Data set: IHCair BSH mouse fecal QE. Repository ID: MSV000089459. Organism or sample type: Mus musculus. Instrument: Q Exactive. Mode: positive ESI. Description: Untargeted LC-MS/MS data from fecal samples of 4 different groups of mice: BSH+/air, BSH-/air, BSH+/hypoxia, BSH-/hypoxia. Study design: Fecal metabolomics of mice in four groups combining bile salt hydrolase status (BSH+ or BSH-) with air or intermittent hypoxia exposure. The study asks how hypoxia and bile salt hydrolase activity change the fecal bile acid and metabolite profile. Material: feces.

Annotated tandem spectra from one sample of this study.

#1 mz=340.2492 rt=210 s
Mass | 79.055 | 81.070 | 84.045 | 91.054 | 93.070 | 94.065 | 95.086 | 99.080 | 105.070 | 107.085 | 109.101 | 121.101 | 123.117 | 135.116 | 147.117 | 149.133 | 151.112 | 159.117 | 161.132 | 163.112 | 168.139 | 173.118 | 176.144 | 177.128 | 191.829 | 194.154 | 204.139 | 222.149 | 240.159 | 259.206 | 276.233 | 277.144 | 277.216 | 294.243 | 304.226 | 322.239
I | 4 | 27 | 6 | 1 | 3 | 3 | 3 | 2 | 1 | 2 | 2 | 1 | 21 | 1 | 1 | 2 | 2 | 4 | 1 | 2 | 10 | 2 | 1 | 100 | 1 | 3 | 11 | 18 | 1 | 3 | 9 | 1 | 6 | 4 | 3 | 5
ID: C19H34NO4+; most likely C19H33NO4 as [M+H]+. No structure assigned.
Structure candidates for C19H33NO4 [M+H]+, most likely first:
  CCCCCC(O)C=CC1CCC(=O)N1CCCCCCC(=O)O (0.10)
  none of these (0.90)
Assigned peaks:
  81.070 C6H9+
  84.045 C4H6NO+
  123.117 C9H15+
  159.117 C12H15+ loss of C7H19NO4
  168.139 C10H18NO+ loss of C9H16O3
  177.128 C12H17O+ loss of C7H17NO3
  222.149 C13H20NO2+ loss of C6H14O2
  276.233 C18H30NO+ loss of CH2O2 + H2O
  277.216 C18H29O2+ loss of CH5NO2
  294.243 C18H32NO2+ loss of CH2O2
  322.239 C19H32NO3+ loss of H2O

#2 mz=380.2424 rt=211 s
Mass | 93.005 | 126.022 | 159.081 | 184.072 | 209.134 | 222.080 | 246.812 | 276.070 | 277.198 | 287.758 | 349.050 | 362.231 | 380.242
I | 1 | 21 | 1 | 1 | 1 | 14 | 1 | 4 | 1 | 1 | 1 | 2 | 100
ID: Unknown.

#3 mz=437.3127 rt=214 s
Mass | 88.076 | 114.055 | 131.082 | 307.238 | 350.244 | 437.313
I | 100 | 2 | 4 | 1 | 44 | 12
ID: C23H41N4O4+; most likely C23H40N4O4 as [M+H]+. No structure assigned. Class: Oxazinanes.
Structure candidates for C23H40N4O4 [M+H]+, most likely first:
  O=C(NC1CCC(CC2CCC(NC(=O)N3CCOCC3)CC2)CC1)N1CCOCC1 (in silico) (0.22)
  none of these (0.78)
Assigned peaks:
  88.076 C4H10NO+
  350.244 C19H32N3O3+ loss of C4H9NO
  437.313 C23H41N4O4+ (precursor)

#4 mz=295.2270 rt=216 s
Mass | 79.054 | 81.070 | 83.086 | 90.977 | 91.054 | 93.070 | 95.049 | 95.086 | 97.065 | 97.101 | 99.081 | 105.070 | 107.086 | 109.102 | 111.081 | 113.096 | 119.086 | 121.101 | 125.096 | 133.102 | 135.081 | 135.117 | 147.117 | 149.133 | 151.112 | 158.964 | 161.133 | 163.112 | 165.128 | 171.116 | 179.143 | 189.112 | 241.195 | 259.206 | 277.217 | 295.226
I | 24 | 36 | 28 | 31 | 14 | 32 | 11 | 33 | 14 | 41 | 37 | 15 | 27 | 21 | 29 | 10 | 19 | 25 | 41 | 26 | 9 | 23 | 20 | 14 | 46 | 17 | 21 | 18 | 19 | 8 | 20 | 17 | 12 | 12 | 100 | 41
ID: The ion is C18H31O3+.
Assigned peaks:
  79.054 C6H7+
  81.070 C6H9+
  83.086 C6H11+
  91.054 C7H7+
  93.070 C7H9+
  95.049 C6H7O+
  95.086 C7H11+
  97.065 C6H9O+ loss of C12H22O2
  97.101 C7H13+ loss of C11H18O3
  99.081 C6H11O+ loss of C12H20O2
  105.070 C8H9+ loss of C10H22O3
  107.086 C8H11+ loss of C10H20O3
  109.102 C8H13+ loss of C10H18O3
  111.081 C7H11O+ loss of C11H20O2
  113.096 C7H13O+ loss of C11H18O2
  119.086 C9H11+ loss of C9H20O3
  121.101 C9H13+ loss of C9H18O3
  125.096 C8H13O+ loss of C10H18O2
  133.102 C10H13+ loss of C8H18O3
  135.081 C9H11O+ loss of C9H20O2
  135.117 C10H15+ loss of C8H16O3
  147.117 C11H15+ loss of C7H16O3
  149.133 C11H17+ loss of C7H14O3
  151.112 C10H15O+ loss of C8H16O2
  161.133 C12H17+ loss of C6H14O3
  163.112 C11H15O+ loss of C7H16O2
  165.128 C11H17O+ loss of C7H14O2
  179.143 C12H19O+ loss of C6H12O2
  241.195 C18H25+ loss of 3 H2O
  259.206 C18H27O+ loss of 2 H2O
  277.217 C18H29O2+ loss of H2O
  295.226 C18H31O3+ (precursor)

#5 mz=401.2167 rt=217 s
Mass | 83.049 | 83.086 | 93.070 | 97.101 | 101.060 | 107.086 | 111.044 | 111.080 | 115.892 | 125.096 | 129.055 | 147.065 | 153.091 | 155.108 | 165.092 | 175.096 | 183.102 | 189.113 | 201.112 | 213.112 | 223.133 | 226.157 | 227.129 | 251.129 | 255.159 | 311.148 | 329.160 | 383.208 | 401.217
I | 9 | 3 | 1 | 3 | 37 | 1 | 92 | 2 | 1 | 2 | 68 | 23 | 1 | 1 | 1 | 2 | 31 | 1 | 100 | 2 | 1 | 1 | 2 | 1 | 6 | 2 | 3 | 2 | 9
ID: The ion is C20H33O8+. Class: Carboxylic acids and derivatives.
Assigned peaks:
  83.049 C5H7O+
  101.060 C5H9O2+
  111.044 C6H7O2+
  129.055 C6H9O3+
  147.065 C6H11O4+
  183.102 C10H15O3+
  201.112 C10H17O4+
  255.159 C14H23O4+ loss of C6H10O4
  401.217 C20H33O8+ (precursor)

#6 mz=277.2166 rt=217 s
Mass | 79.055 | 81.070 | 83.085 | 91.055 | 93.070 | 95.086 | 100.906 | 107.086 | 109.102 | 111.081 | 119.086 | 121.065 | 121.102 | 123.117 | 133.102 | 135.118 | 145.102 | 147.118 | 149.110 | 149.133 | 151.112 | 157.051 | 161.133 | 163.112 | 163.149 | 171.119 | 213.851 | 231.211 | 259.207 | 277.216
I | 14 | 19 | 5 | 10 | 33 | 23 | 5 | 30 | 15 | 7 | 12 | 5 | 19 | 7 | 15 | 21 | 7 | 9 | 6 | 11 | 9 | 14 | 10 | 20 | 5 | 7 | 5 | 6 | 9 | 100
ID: The ion is C18H29O2+. May be an in-source fragment of 4.
Assigned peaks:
  79.055 C6H7+ loss of C12H22O2
  81.070 C6H9+ loss of C12H20O2
  83.085 C6H11+ loss of C12H18O2
  91.055 C7H7+ loss of C11H22O2
  93.070 C7H9+ loss of C11H20O2
  95.086 C7H11+ loss of C11H18O2
  107.086 C8H11+ loss of C10H18O2
  109.102 C8H13+ loss of C10H16O2
  111.081 C7H11O+ loss of C11H18O
  119.086 C9H11+ loss of C9H18O2
  121.065 C8H9O+ loss of C10H20O
  121.102 C9H13+ loss of C9H16O2
  123.117 C9H15+ loss of C9H14O2
  133.102 C10H13+ loss of C8H16O2
  135.118 C10H15+ loss of C8H14O2
  145.102 C11H13+ loss of C7H16O2
  149.133 C11H17+ loss of C7H12O2
  151.112 C10H15O+ loss of C8H14O
  161.133 C12H17+ loss of C6H12O2
  163.112 C11H15O+ loss of C7H14O
  163.149 C12H19+ loss of C6H10O2
  231.211 C17H27+ loss of CH2O2
  259.207 C18H27O+ loss of H2O
  277.216 C18H29O2+ (precursor)

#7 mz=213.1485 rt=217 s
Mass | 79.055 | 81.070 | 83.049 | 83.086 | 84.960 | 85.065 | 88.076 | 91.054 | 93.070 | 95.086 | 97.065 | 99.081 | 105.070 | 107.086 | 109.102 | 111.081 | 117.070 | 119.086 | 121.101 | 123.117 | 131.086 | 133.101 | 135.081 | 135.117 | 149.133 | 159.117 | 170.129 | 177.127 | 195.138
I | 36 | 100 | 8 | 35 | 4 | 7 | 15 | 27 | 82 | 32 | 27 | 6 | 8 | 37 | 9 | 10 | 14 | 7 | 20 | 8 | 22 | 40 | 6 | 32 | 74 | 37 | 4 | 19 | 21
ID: The ion is C12H21O3+.
Assigned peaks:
  79.055 C6H7+ loss of C6H14O3
  81.070 C6H9+ loss of C6H12O3
  83.049 C5H7O+ loss of C7H14O2
  83.086 C6H11+ loss of C6H10O3
  85.065 C5H9O+ loss of C7H12O2
  91.054 C7H7+ loss of C5H14O3
  93.070 C7H9+ loss of C5H12O3
  95.086 C7H11+ loss of C5H10O3
  97.065 C6H9O+ loss of C6H12O2
  99.081 C6H11O+ loss of C6H10O2
  105.070 C8H9+ loss of C4H12O3
  107.086 C8H11+ loss of C4H10O3
  109.102 C8H13+ loss of C4H8O3
  111.081 C7H11O+ loss of C5H10O2
  117.070 C9H9+ loss of C3H12O3
  119.086 C9H11+ loss of C3H10O3
  121.101 C9H13+ loss of C3H8O3
  123.117 C9H15+ loss of C3H6O3
  131.086 C10H11+ loss of C2H10O3
  133.101 C10H13+ loss of C2H8O3
  135.081 C9H11O+ loss of C3H10O2
  135.117 C10H15+ loss of C2H6O3
  149.133 C11H17+ loss of CH2O2 + H2O
  159.117 C12H15+ loss of 3 H2O
  177.127 C12H17O+ loss of 2 H2O
  195.138 C12H19O2+ loss of H2O

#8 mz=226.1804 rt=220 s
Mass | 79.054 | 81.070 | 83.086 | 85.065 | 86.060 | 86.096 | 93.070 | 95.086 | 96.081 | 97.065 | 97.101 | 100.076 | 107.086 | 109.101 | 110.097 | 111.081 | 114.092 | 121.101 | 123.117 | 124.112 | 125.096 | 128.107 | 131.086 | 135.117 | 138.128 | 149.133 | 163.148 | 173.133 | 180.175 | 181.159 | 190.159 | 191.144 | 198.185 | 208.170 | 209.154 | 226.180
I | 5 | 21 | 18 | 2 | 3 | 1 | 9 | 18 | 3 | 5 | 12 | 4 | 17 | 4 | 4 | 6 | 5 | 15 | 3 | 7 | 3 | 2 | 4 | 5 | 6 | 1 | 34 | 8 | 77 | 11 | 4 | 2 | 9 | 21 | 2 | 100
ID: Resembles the [M+H-H2O]+ spectrum of Brassylic acid (O=C(O)CCCCCCCCCCCC(=O)O, m/z 227.1642); the precursor differs by +HN -O. That gives C13H24NO2+. Suggests O replaced by NH (such as acid to amide). The formula is firmer than the structure.
Assigned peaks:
  79.054 C6H7+ loss of C7H17NO2
  81.070 C6H9+ loss of C7H15NO2
  83.086 C6H11+ loss of C7H13NO2
  85.065 C5H9O+ loss of C8H15NO
  93.070 C7H9+ loss of C6H15NO2
  95.086 C7H11+ loss of C6H13NO2
  96.081 C6H10N+ loss of C7H14O2
  97.065 C6H9O+ loss of C7H15NO
  97.101 C7H13+ loss of C6H11NO2
  100.076 C5H10NO+ loss of C8H14O
  107.086 C8H11+ loss of C5H13NO2
  109.101 C8H13+ loss of C5H11NO2
  110.097 C7H12N+ loss of C6H12O2
  111.081 C7H11O+ loss of C6H13NO
  114.092 C6H12NO+ loss of C7H12O
  121.101 C9H13+ loss of C4H11NO2
  123.117 C9H15+ loss of C4H9NO2
  124.112 C8H14N+ loss of C5H10O2
  125.096 C8H13O+ loss of C5H11NO
  128.107 C7H14NO+ loss of C6H10O
  131.086 C10H11+ loss of C3H13NO2
  135.117 C10H15+ loss of C3H9NO2
  138.128 C9H16N+ loss of C4H8O2
  149.133 C11H17+ loss of C2H7NO2
  163.148 C12H19+ loss of CH5NO2
  173.133 C13H17+ loss of 2 H2O + NH3
  180.175 C12H22N+ loss of CH2O2
  181.159 C12H21O+ loss of CH3NO
  190.159 C13H20N+ loss of 2 H2O
  191.144 C13H19O+ loss of H2O + NH3
  208.170 C13H22NO+ loss of H2O
  209.154 C13H21O2+ loss of NH3
  226.180 C13H24NO2+ (precursor)

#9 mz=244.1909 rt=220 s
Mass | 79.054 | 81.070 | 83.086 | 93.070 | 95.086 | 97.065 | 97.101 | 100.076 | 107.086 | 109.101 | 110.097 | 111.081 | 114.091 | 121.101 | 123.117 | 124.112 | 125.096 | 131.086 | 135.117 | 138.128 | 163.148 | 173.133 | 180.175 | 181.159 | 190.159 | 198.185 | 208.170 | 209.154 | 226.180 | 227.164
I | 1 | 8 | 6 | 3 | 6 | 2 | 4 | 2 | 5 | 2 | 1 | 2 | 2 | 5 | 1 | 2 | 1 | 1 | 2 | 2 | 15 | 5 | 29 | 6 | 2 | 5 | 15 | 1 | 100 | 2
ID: C13H26NO3+; most likely C13H25NO3 as [M+H]+. No structure assigned. Class: Fatty Acyls.
Structure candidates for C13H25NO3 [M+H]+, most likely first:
  13-amino-13-oxotridecanoic acid, NC(=O)CCCCCCCCCCCC(=O)O (in silico) (0.21)
  none of these (0.79)
Assigned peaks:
  81.070 C6H9+ loss of C7H17NO3
  83.086 C6H11+ loss of C7H15NO3
  95.086 C7H11+ loss of C6H15NO3
  97.101 C7H13+ loss of C6H13NO3
  107.086 C8H11+ loss of C5H15NO3
  121.101 C9H13+ loss of C4H13NO3
  163.148 C12H19+ loss of CH7NO3
  173.133 C13H17+ loss of H9NO3
  180.175 C12H22N+ loss of CH2O2 + H2O
  181.159 C12H21O+ loss of CH5NO2
  198.185 C12H24NO+ loss of CH2O2
  208.170 C13H22NO+ loss of 2 H2O
  226.180 C13H24NO2+ loss of H2O

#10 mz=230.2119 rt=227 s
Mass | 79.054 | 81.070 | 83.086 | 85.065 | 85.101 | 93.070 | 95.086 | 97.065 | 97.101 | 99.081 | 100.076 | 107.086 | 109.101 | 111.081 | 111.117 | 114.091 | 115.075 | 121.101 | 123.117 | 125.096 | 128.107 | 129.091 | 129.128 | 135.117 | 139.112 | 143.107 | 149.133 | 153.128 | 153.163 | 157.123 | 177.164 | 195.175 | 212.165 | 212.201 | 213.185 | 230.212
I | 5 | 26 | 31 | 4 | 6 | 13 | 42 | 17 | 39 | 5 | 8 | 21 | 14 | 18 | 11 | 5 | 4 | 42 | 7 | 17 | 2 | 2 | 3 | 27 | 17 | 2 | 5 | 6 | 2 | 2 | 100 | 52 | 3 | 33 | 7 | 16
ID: The ion is C13H28NO2+. Class: Fatty Acyls.
Assigned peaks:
  79.054 C6H7+ loss of C7H21NO2
  81.070 C6H9+ loss of C7H19NO2
  83.086 C6H11+ loss of C7H17NO2
  85.065 C5H9O+ loss of C8H19NO
  85.101 C6H13+ loss of C7H15NO2
  93.070 C7H9+ loss of C6H19NO2
  95.086 C7H11+ loss of C6H17NO2
  97.065 C6H9O+ loss of C7H19NO
  97.101 C7H13+ loss of C6H15NO2
  99.081 C6H11O+ loss of C7H17NO
  100.076 C5H10NO+ loss of C8H18O
  107.086 C8H11+ loss of C5H17NO2
  109.101 C8H13+ loss of C5H15NO2
  111.081 C7H11O+ loss of C6H17NO
  111.117 C8H15+ loss of C5H13NO2
  114.091 C6H12NO+ loss of C7H16O
  115.075 C6H11O2+ loss of C7H17N
  121.101 C9H13+ loss of C4H15NO2
  123.117 C9H15+ loss of C4H13NO2
  125.096 C8H13O+ loss of C5H15NO
  135.117 C10H15+ loss of C3H13NO2
  149.133 C11H17+ loss of C2H11NO2
  153.128 C10H17O+ loss of C3H11NO
  177.164 C13H21+ loss of 2 H2O + NH3
  195.175 C13H23O+ loss of H2O + NH3
  212.201 C13H26NO+ loss of H2O
  213.185 C13H25O2+ loss of NH3
  230.212 C13H28NO2+ (precursor)

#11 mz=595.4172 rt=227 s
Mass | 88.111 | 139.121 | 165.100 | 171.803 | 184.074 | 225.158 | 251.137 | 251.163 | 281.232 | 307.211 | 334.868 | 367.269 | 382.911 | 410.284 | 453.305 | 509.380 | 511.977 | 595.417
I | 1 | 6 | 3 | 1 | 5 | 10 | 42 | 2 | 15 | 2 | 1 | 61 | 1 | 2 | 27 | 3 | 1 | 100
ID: Unassigned.

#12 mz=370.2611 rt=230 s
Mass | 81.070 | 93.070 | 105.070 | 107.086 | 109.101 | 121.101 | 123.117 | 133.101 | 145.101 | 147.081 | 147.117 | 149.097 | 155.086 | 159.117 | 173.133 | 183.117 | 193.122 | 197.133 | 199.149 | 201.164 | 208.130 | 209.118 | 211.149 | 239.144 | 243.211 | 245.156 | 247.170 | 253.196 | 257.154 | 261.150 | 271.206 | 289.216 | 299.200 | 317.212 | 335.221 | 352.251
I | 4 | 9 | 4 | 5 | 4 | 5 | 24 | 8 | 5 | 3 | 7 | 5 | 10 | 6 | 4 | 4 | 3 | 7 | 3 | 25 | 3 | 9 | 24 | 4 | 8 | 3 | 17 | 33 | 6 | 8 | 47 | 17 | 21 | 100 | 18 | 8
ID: C20H36NO5+; most likely C20H32O5 as [M+NH4]+. No structure assigned.
Assigned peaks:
  81.070 C6H9+
  93.070 C7H9+
  107.086 C8H11+
  121.101 C9H13+
  123.117 C9H15+
  133.101 C10H13+
  145.101 C11H13+
  147.117 C11H15+
  149.097 C10H13O+
  155.086 C12H11+
  159.117 C12H15+
  197.133 C15H17+ loss of C5H19NO5
  201.164 C15H21+ loss of C5H15NO5
  209.118 C12H17O3+ loss of C8H19NO2
  243.211 C18H27+ loss of C2H9NO5
  253.196 C19H25+ loss of CH11NO5
  257.154 C17H21O2+ loss of C3H15NO3
  271.206 C19H27O+ loss of CH9NO4
  289.216 C19H29O2+ loss of CH7NO3
  299.200 C20H27O2+ loss of H9NO3
  317.212 C20H29O3+ loss of 2 H2O + NH3
  335.221 C20H31O4+ loss of H2O + NH3

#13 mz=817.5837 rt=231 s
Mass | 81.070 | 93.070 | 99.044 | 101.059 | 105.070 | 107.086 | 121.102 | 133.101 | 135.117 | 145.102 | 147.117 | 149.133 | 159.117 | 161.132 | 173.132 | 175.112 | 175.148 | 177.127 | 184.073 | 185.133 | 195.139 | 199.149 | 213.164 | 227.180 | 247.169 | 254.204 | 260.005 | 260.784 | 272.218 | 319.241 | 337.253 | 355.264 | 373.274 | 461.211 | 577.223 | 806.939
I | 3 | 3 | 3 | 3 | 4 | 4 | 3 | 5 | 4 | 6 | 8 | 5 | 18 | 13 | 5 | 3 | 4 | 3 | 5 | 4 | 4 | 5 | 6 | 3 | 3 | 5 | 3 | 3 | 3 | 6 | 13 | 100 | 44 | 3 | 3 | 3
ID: The ion is C48H81O10+. Class: Steroids and steroid derivatives.
Structure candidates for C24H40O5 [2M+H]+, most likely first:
  Muricholic acid, CC(CCC(=O)O)C1CCC2C3C(O)C(O)C4CC(O)CCC4(C)C3CCC12C (0.30)
  none of these (0.70)
Assigned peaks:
  105.070 C8H9+
  107.086 C8H11+
  133.101 C10H13+
  135.117 C10H15+
  145.102 C11H13+
  147.117 C11H15+
  149.133 C11H17+
  159.117 C12H15+
  161.132 C12H17+
  173.132 C13H17+
  199.149 C15H19+
  213.164 C16H21+
  337.253 C24H33O+
  355.264 C24H35O2+
  373.274 C24H37O3+

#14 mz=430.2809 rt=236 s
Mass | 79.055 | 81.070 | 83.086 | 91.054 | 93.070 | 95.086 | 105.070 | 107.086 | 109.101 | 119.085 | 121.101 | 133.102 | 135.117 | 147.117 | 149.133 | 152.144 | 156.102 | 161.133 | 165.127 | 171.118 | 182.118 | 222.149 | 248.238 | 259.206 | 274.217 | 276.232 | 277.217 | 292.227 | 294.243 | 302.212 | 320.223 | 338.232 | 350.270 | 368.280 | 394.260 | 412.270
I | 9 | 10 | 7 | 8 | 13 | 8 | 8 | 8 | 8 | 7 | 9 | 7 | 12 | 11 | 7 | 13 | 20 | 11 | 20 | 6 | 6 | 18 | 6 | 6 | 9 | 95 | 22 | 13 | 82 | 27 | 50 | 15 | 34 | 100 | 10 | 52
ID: C22H40NO7+; most likely C22H39NO7 as [M+H]+. No structure assigned.
Assigned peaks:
  79.055 C6H7+
  81.070 C6H9+
  83.086 C6H11+
  91.054 C7H7+
  93.070 C7H9+
  95.086 C7H11+
  105.070 C8H9+
  107.086 C8H11+
  109.101 C8H13+
  119.085 C9H11+
  121.101 C9H13+
  133.102 C10H13+
  135.117 C10H15+
  147.117 C11H15+
  149.133 C11H17+
  152.144 C10H18N+
  156.102 C8H14NO2+
  161.133 C12H17+
  165.127 C11H17O+
  171.118 C13H15+
  182.118 C10H16NO2+
  222.149 C13H20NO2+
  248.238 C17H30N+ loss of C5H10O7
  276.232 C18H30NO+ loss of C4H10O6
  277.217 C18H29O2+ loss of C4H11NO5
  292.227 C18H30NO2+ loss of C4H10O5
  294.243 C18H32NO2+ loss of C4H8O5
  302.212 C19H28NO2+ loss of C3H12O5
  320.223 C19H30NO3+ loss of C3H10O4
  338.232 C19H32NO4+ loss of C3H8O3
  350.270 C21H36NO3+ loss of CH4O4
  368.280 C21H38NO4+ loss of CH2O3
  394.260 C22H36NO5+ loss of 2 H2O
  412.270 C22H38NO6+ loss of H2O

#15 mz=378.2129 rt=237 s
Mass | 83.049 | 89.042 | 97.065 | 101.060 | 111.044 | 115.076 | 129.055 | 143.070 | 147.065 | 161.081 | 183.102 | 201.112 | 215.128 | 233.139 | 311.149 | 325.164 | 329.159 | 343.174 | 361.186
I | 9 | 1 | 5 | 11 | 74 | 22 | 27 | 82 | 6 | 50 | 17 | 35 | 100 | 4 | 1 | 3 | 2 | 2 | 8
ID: C17H32NO8+; most likely C17H28O8 as [M+NH4]+. No structure assigned. Class: Carboxylic acids and derivatives.
Structure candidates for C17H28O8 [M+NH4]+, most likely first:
  COC(=O)CCCCC(=O)OCCCCOC(=O)CCCCC(=O)O (in silico) (0.07)
  O=C(O)CCCCCC(=O)OCCCCOC(=O)CCCCC(=O)O (in silico) (0.04)
  none of these (0.89)
Assigned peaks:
  83.049 C5H7O+
  97.065 C6H9O+
  101.060 C5H9O2+
  111.044 C6H7O2+
  115.076 C6H11O2+
  129.055 C6H9O3+
  143.070 C7H11O3+
  147.065 C6H11O4+
  161.081 C7H13O4+
  183.102 C10H15O3+ loss of C7H17NO5
  201.112 C10H17O4+ loss of C7H15NO4
  215.128 C11H19O4+ loss of C6H13NO4
  361.186 C17H29O8+ loss of NH3

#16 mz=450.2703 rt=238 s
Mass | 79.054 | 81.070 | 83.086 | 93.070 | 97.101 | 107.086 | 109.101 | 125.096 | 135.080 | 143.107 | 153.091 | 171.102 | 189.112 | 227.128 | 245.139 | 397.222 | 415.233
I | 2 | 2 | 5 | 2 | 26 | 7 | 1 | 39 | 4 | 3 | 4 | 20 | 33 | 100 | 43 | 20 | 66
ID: Tentative composition C21H40NO9+.
Assigned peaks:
  83.086 C6H11+
  97.101 C7H13+
  107.086 C8H11+
  125.096 C8H13O+
  135.080 C9H11O+
  153.091 C9H13O2+
  171.102 C9H15O3+
  189.112 C9H17O4+
  227.128 C12H19O4+
  245.139 C12H21O5+
  397.222 C21H33O7+ loss of 2 H2O + NH3
  415.233 C21H35O8+ loss of H2O + NH3

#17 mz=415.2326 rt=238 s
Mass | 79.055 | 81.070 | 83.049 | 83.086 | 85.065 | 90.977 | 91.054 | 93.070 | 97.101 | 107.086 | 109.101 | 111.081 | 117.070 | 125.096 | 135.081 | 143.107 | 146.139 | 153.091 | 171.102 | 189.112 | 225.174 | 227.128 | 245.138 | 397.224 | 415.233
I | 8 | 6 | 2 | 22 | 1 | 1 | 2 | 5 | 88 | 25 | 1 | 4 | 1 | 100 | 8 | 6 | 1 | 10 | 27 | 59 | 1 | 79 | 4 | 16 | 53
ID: The ion is C21H35O8+.
Assigned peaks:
  79.055 C6H7+
  81.070 C6H9+
  83.086 C6H11+
  93.070 C7H9+
  97.101 C7H13+
  107.086 C8H11+
  125.096 C8H13O+
  135.081 C9H11O+
  143.107 C8H15O2+
  153.091 C9H13O2+
  171.102 C9H15O3+
  189.112 C9H17O4+
  227.128 C12H19O4+ loss of C9H16O4
  397.224 C21H33O7+ loss of H2O
  415.233 C21H35O8+ (precursor)

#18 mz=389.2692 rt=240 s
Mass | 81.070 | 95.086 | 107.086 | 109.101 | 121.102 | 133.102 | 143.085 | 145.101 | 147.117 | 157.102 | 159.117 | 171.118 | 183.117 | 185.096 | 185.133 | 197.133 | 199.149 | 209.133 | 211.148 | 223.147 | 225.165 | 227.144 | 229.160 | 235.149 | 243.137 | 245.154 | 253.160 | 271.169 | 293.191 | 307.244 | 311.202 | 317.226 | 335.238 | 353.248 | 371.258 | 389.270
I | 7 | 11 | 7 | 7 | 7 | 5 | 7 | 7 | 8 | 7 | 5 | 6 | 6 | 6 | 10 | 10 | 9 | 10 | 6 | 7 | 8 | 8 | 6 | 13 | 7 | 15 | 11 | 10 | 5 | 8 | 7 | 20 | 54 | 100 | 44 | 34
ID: The ion is C24H37O4+. Class: Steroids and steroid derivatives.
Assigned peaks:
  81.070 C6H9+
  95.086 C7H11+
  107.086 C8H11+
  109.101 C8H13+
  121.102 C9H13+
  133.102 C10H13+
  143.085 C11H11+
  145.101 C11H13+
  147.117 C11H15+
  157.102 C12H13+
  159.117 C12H15+
  171.118 C13H15+
  183.117 C14H15+
  185.096 C13H13O+
  185.133 C14H17+
  197.133 C15H17+ loss of C9H20O4
  199.149 C15H19+ loss of C9H18O4
  209.133 C16H17+ loss of C8H20O4
  211.148 C16H19+ loss of C8H18O4
  225.165 C17H21+ loss of C7H16O4
  227.144 C16H19O+ loss of C8H18O3
  229.160 C16H21O+ loss of C8H16O3
  245.154 C16H21O2+ loss of C8H16O2
  271.169 C18H23O2+ loss of C6H14O2
  293.191 C21H25O+ loss of C3H12O3
  307.244 C23H31+ loss of CH6O4
  311.202 C21H27O2+ loss of C3H10O2
  317.226 C24H29+ loss of H8O4
  335.238 C24H31O+ loss of 3 H2O
  353.248 C24H33O2+ loss of 2 H2O
  371.258 C24H35O3+ loss of H2O
  389.270 C24H37O4+ (precursor)
